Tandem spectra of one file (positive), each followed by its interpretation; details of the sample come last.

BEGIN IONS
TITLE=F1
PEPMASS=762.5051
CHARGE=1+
621.4883 100 C41H65O4+
762.5066 93 C43H73NO8P+ (precursor)
577.5234 17 C40H67NO+•
END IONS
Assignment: Fragments are those of a phosphatidylethanolamine. Mass fits PE 38:7, C43H72NO8P, as [M+H]+. Retention 5.6 min.

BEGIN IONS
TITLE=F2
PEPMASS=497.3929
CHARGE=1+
283.1759 100 C15H25NO4+•
284.1802 70
480.3969 37
59.0618 17
133.0880 16
89.0587 14
134.0875 7
282.2768 5
480.3729 5
END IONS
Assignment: The ion is C28H53N2O5+. This ion alone may not settle the call. Retention 2.4 min.

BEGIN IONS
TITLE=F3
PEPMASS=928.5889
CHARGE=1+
651.5361 100
911.5661 13 C49H84O13P+ (loss of NH3)
928.5940 12 C49H87NO13P+ (precursor)
END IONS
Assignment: The ion is C49H87NO13P+. Retention 5.6 min.

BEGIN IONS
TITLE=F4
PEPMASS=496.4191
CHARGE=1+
496.4217 100 C26H58NO7+ (precursor)
283.1743 56 C12H27O7+
479.3912 25 C26H55O7+ (loss of NH3)
89.0609 9
133.0850 8
177.1141 6
END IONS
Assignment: Ion C26H58NO7+, likely [M+NH4]+ of C26H54O7; structure open. Retention 2.4 min.
Candidates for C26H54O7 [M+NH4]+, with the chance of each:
- 30% 3,6,9,12,15,18-Hexaoxadotriacontan-1-ol, CCCCCCCCCCCCCCOCCOCCOCCOCCOCCOCCO
- 7% CCCCCCCCCCCCC(C)OCCOCCOCCOCCOCCOCCO (in silico)
- 63% none of these

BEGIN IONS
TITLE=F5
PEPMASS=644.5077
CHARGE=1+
644.5099 100 C36H70NO8+ (precursor)
515.3593 78 C28H51O8+
627.4850 43 C36H67O8+ (loss of NH3)
403.2338 36 C20H35O8+
277.2170 11 C18H29O2+
133.0863 8
177.1130 6
165.0911 6 C10H13O2+
321.2436 5 C20H33O3+
209.1178 5 C12H17O3+
END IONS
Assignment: Ion C36H70NO8+, likely [M+NH4]+ of C36H66O8; structure open. Retention 3.5 min.
Candidates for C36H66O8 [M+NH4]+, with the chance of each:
- 17% CC(C)(C)CC(C)(C)c1ccc(OCCOCCOCCOCCOCCOCCOCCO)c(C(C)(C)CC(C)(C)C)c1 (in silico)
- 5% CCCCCCCCOCCOCCOCCOCCOCCOCCOCCOc1ccc(C(C)(C)CC(C)(C)C)cc1 (in silico)
- 78% none of these

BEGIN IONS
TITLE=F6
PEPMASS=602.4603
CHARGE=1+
602.4617 100 C33H64NO8+ (precursor)
585.4359 24 C33H61O8+ (loss of NH3)
473.3079 13 C25H45O8+
403.2313 9 C20H35O8+
515.3557 9 C28H51O8+ (loss of C5H13N)
529.3723 4 C29H53O8+ (loss of C4H11N)
459.2942 4 C24H43O8+
133.0851 4
347.2915 3
177.1105 3
END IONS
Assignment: Ion C33H64NO8+, likely [M+NH4]+ of C33H60O8; structure open. Retention 2.5 min.

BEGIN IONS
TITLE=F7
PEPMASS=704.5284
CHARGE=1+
704.5332 100 C38H74NO10+ (precursor)
687.5060 15 C38H71O10+ (loss of NH3)
589.3961 13 C31H57O10+
263.1982 2
133.0850 2
491.2849 2 C24H43O10+
361.3093 2 C24H41O2+
177.1095 1
89.0615 1
245.1919 1
END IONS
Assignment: Ion C38H74NO10+, likely [M+NH4]+ of C38H70O10; structure open. Retention 2.9 min.

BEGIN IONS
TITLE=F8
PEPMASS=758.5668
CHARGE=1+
758.5692 100 C42H81NO8P+ (precursor)
184.0740 16 C5H15NO4P+
741.5713 7
545.3622 3 C29H54O7P+
664.4512 2
617.5190 2
233.1936 2
575.4754 1
573.4846 1 C37H65O4+
END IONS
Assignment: [M+H]+ of PC 34:2, C42H80NO8P (rule-based lipid annotation). Retention 5.2 min.

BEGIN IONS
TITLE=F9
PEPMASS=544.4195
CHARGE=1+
544.4211 100 C30H58NO7+ (precursor)
527.3942 52 C30H55O7+ (loss of NH3)
359.2075 21 C18H31O7+
415.2708 11
333.2816 9
471.3310 7 C26H47O7+ (loss of C4H11N)
133.0865 5
165.0916 4 C10H13O2+
289.2530 4 C20H33O+
177.1128 3
END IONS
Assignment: Ion C30H58NO7+, likely [M+NH4]+ of C30H54O7; structure open. Class: Benzene and substituted derivatives. Retention 2.1 min.
Candidates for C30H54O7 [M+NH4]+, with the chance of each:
- 11% CC(C)(C)CC(C)(C)c1ccc(OCCOCCOCCOCCOCCOCCO)c(C(C)(C)C)c1 (in silico)
- 89% none of these

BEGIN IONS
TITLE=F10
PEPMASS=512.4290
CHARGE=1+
512.4309 100 C30H58NO5+ (precursor)
271.1541 83 C14H23O5+
383.2790 73 C22H39O5+
495.4041 17 C30H55O5+ (loss of NH3)
165.0907 13 C10H13O2+
121.0649 11 C8H9O+
209.1157 5 C12H17O3+
133.0858 5
89.0609 3
END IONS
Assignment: Ion C30H58NO5+, likely [M+NH4]+ of C30H54O5; structure open. Retention 3.9 min.
Candidates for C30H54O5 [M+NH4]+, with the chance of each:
- 13% CCCCCCCCOCCOCCOCCOCCOc1ccc(C(C)(C)CC(C)(C)C)cc1 (in silico)
- 87% none of these

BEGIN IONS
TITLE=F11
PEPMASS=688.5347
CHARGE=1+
688.5338 100 C38H74NO9+ (precursor)
559.3836 79 C30H55O9+
671.5091 49 C38H71O9+ (loss of NH3)
447.2596 26 C22H39O9+
277.2173 13 C18H29O2+
133.0869 10
177.1133 8
389.3427 8
165.0916 5 C10H13O2+
321.2435 5 C20H33O3+
END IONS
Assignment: Ion C38H74NO9+, likely [M+NH4]+ of C38H70O9; structure open. Retention 3.4 min.
Candidates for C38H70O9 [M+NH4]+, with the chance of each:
- 20% CC(C)(C)CC(C)(C)c1ccc(OCCOCCOCCOCCOCCOCCOCCOCCO)c(C(C)(C)CC(C)(C)C)c1 (in silico)
- 80% none of these

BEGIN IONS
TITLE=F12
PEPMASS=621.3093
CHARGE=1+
621.3096 100 C33H51O7P2+ (precursor)
509.1850 61 C25H35O7P2+
565.2476 37 C29H43O7P2+ (loss of C4H8)
453.1228 23 C21H27O7P2+
223.0520 16 C11H12O3P+
279.1149 14
335.1776 14
271.2061 10 C19H27O+
433.1547 7 C19H31O7P2+
397.0599 6 C17H19O7P2+
END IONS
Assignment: Ion C33H51O7P2+, likely [M+H]+ of C33H50O7P2; structure open. Retention 4.7 min.
Candidates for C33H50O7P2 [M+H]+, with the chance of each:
- 30% CC(C)(C)c1ccc(OP2OCC3(CO2)COP(=O)(Oc2ccc(C(C)(C)C)cc2C(C)(C)C)OC3)c(C(C)(C)C)c1
- 4% CC(C)(C)c1ccc(OP2(=O)OCC3(CO2)COP(=O)(c2ccc(C(C)(C)C)cc2C(C)(C)C)OC3)c(C(C)(C)C)c1 (in silico)
- 66% none of these

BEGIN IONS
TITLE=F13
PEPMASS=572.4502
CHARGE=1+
572.4528 100 C32H62NO7+ (precursor)
555.4246 32 C32H59O7+ (loss of NH3)
457.3175 17 C25H45O7+
359.2062 15 C18H31O7+
443.3003 8 C24H43O7+
471.3357 6
499.3627 5 C28H51O7+ (loss of C4H11N)
415.2725 5
361.3109 4
133.0848 4
END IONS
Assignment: Ion C32H62NO7+, likely [M+NH4]+ of C32H58O7; structure open. Retention 2.9 min.
Candidates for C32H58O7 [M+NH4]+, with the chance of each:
- 18% CCCCCCOCCOCCOCCOCCOCCOCCOc1ccc(C(C)(C)CC(C)(C)C)cc1 (in silico)
- 82% none of these

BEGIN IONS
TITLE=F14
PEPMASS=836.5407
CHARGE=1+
337.2752 100
385.2745 90 C25H37O3+
819.5142 36 C46H76O10P+ (loss of NH3)
651.5259 30
647.4977 23
801.5096 20 C46H74O9P+ (loss of H2O + NH3)
695.4899 9 C43H67O7+
335.2240 8
801.4733 7
277.2195 6
END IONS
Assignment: The ion is C46H79NO10P+. Retention 4.6 min.

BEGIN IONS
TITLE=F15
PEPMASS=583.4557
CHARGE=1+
583.4525 100 C34H63O7+ (precursor)
471.3315 83 C26H47O7+
359.2069 42 C18H31O7+
277.2142 15 C18H29O2+
133.0876 9
566.2488 9
165.0885 7
177.1097 6
87.0438 5 C4H7O2+
278.2232 4
END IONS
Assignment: The ion is C34H63O7+. This ion alone may not settle the call. Retention 3.6 min.

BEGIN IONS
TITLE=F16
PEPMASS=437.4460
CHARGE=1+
437.4479 100 C28H57N2O+ (precursor)
100.1119 56 C6H14N+
377.2946 25
377.2746 12
256.9614 10
338.3477 4
END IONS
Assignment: Ion C28H57N2O+, likely [M+H]+ of C28H56N2O; structure open. Retention 4.5 min.

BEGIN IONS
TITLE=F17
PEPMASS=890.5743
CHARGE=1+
613.5179 100 C40H69O4+
890.5754 33 C46H85NO13P+ (precursor)
873.5565 20
327.2912 9
873.5222 5
END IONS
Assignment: Fragments are those of a phosphatidylinositol. Mass fits PI 37:4, C46H81O13P, as [M+NH4]+. Only the total of carbons and double bonds is known. Retention 5.5 min.

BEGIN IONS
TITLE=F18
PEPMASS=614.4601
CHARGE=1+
614.4623 100 C33H61N5NaO4+ (precursor)
485.3115 28 C25H42N4NaO4+
373.1851 21 C17H26N4NaO4+
597.4360 8 C33H58N4NaO4+ (loss of NH3)
467.2968 6
579.4390 3
209.1141 2 C10H18NaO3+
121.0667 2
165.0897 2
163.0976 2 C8H11N4+
END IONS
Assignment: Formula C33H61N5O4 ([M+Na]+), rings plus double bonds: 6. No structure assigned. Retention 3.3 min.

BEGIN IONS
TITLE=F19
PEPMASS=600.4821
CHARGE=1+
600.4825 100 C34H66NO7+ (precursor)
471.3322 88 C26H47O7+
359.2071 58 C18H31O7+
583.4570 40 C34H63O7+ (loss of NH3)
277.2169 10 C18H29O2+
165.0912 10 C10H13O2+
133.0861 8
121.0651 6 C8H9O+
209.1172 6 C12H17O3+
177.1126 6
END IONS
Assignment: Ion C34H66NO7+, likely [M+NH4]+ of C34H62O7; structure open. Retention 3.5 min.
Candidates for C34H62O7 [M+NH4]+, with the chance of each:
- 6% CC(C)(C)CC(C)(C)c1ccc(OCCOCCOCCOCCOCCOCCO)c(C(C)(C)CC(C)(C)C)c1 (in silico)
- 5% CCCCCCCCOCCOCCOCCOCCOCCOCCOc1ccc(C(C)(C)CC(C)(C)C)cc1 (in silico)
- 89% none of these

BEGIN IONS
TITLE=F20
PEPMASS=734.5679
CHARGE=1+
734.5690 100 C40H81NO8P+ (precursor)
605.4169 16 C32H62O8P+
717.5420 15 C40H78O8P+ (loss of NH3)
604.4140 7
493.2900 2 C24H46O8P+
716.5397 2
133.0867 2
492.2883 2
177.1111 1
278.2210 1
END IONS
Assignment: The ion is C40H81NO8P+. Retention 3.3 min.

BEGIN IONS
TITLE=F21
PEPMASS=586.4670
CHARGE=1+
586.4675 100 C33H64NO7+ (precursor)
457.3166 28 C25H45O7+
569.4414 22 C33H61O7+ (loss of NH3)
359.2071 14 C18H31O7+
471.3312 8 C26H47O7+
263.1982 4
513.3817 4
133.0859 4
415.2693 3 C22H39O7+
121.0662 3
END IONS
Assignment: Ion C33H64NO7+, likely [M+NH4]+ of C33H60O7; structure open. Retention 3.3 min.

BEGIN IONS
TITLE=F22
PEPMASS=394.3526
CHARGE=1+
195.1232 100 C8H19O5+
377.3283 65
394.3551 36 C21H48NO5+ (precursor)
133.0854 18
89.0616 16
177.1090 5
END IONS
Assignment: Ion C21H48NO5+, likely [M+NH4]+ of C21H44O5; structure open. Class: Organooxygen compounds. Retention 2.1 min.
Candidates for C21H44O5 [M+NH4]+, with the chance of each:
- 26% 2-[2-[2-(2-tridecoxyethoxy)ethoxy]ethoxy]ethanol, CCCCCCCCCCCCCOCCOCCOCCOCCO
- 3% 2-[2-[2-[2-(11-methyldodecoxy)ethoxy]ethoxy]ethoxy]ethanol, CC(C)CCCCCCCCCCOCCOCCOCCOCCO
- 71% none of these

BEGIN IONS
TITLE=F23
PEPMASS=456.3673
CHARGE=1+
456.3687 100 C26H50NO5+ (precursor)
271.1539 90 C14H23O5+
327.2166 72 C18H31O5+
439.3419 48 C26H47O5+ (loss of NH3)
383.2792 47 C22H39O5+ (loss of C4H11N)
165.0905 15 C10H13O2+
121.0644 13 C8H9O+
209.1162 6 C12H17O3+
133.0858 6
177.1106 5
END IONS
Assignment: Ion C26H50NO5+, likely [M+NH4]+ of C26H46O5; structure open. Retention 2.4 min.

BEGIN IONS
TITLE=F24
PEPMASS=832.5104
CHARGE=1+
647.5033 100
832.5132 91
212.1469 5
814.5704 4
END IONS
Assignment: Fragments are those of a phosphatidylserine. Mass fits PS 40:8, C46H74NO10P, as [M+H]+. Sum composition; the individual chains are not resolved. Retention 4.8 min.

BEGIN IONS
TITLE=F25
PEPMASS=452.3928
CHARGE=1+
452.3948 100 C24H54NO6+ (precursor)
239.1485 96 C10H23O6+
435.3690 43 C24H51O6+ (loss of NH3)
133.0858 19
89.0596 11
177.1090 9
151.0954 4 C6H15O4+
END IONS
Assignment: Ion C24H54NO6+, likely [M+NH4]+ of C24H50O6; structure open. Class: Organooxygen compounds. Retention 2.4 min.
Candidates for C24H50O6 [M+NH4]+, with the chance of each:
- 43% CCCCCCCCCCCCCCOCCOCCOCCOCCOCCO
- 5% CCCCCCCCCCCCC(C)OCCOCCOCCOCCOCCO (in silico)
- 52% none of these

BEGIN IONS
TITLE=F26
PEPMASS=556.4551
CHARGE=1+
315.1802 100 C16H27O6+
427.3054 88 C24H43O6+
556.4563 76 C32H62NO6+ (precursor)
539.4303 36 C32H59O6+ (loss of NH3)
165.0909 17 C10H13O2+
121.0651 13 C8H9O+
133.0859 12
209.1170 12 C12H17O3+
277.2169 7 C18H29O2+
89.0606 5
END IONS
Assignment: Ion C32H62NO6+, likely [M+NH4]+ of C32H58O6; structure open. Class: Benzene and substituted derivatives. Retention 3.7 min.
Candidates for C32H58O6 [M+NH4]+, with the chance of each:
- 13% CCCCCCCCOCCOCCOCCOCCOCCOc1ccc(C(C)(C)CC(C)(C)C)cc1 (in silico)
- 6% CCCCC(CC)COCCOCCOCCOCCOCCOc1ccc(C(C)(C)CC(C)(C)C)cc1 (in silico)
- 81% none of these

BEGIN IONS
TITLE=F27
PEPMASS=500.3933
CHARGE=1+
500.3945 100 C28H54NO6+ (precursor)
315.1799 56 C16H27O6+
427.3060 52 C24H43O6+ (loss of C4H11N)
483.3676 39 C28H51O6+ (loss of NH3)
371.2423 25 C20H35O6+
165.0899 9 C10H13O2+
121.0641 7 C8H9O+
133.0846 7
209.1153 5
277.2161 5
END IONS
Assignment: Ion C28H54NO6+, likely [M+NH4]+ of C28H50O6; structure open. Retention 2.5 min.

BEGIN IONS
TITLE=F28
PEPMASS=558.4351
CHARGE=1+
558.4342 100 C31H60NO7+ (precursor)
541.4115 25 C31H57O7+ (loss of NH3)
429.2867 20
359.2067 16 C18H31O7+
471.3326 15 C26H47O7+ (loss of C5H13N)
485.3478 9 C27H49O7+ (loss of C4H11N)
133.0860 4
415.2642 4
165.0912 3 C10H13O2+
177.1143 3
END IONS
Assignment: Ion C31H60NO7+, likely [M+NH4]+ of C31H56O7; structure open. Retention 2.6 min.

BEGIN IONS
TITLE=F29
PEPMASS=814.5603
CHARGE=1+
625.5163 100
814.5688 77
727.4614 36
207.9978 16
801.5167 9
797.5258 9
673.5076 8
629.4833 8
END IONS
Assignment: Fragments are those of a phosphatidylglycerol (or its isomer BMP). Mass fits PG 38:5, C44H77O10P, as [M+NH4]+. Retention 5.4 min.

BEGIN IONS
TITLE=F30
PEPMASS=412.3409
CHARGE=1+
227.1269 100 C12H19O4+
412.3413 74 C24H46NO4+ (precursor)
283.1901 37 C16H27O4+
165.0898 22 C10H13O2+
121.0643 19 C8H9O+
339.2531 14 C20H35O4+ (loss of C4H11N)
395.3161 5 C24H43O4+ (loss of NH3)
133.0846 5
END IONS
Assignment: The ion is C24H46NO4+. Retention 2.5 min.

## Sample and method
Source: Rattus norvegicus
Sample: strain: high capacity runner (HCR); treatment: 10 minutes exercise; method: positive mode; material: isolated skeletal muscle mitochondria (gastrocnemius)
Title: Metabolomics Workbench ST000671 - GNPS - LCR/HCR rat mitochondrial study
Tags: Metabolomics Workbench, ST000671, MS analysis
Repository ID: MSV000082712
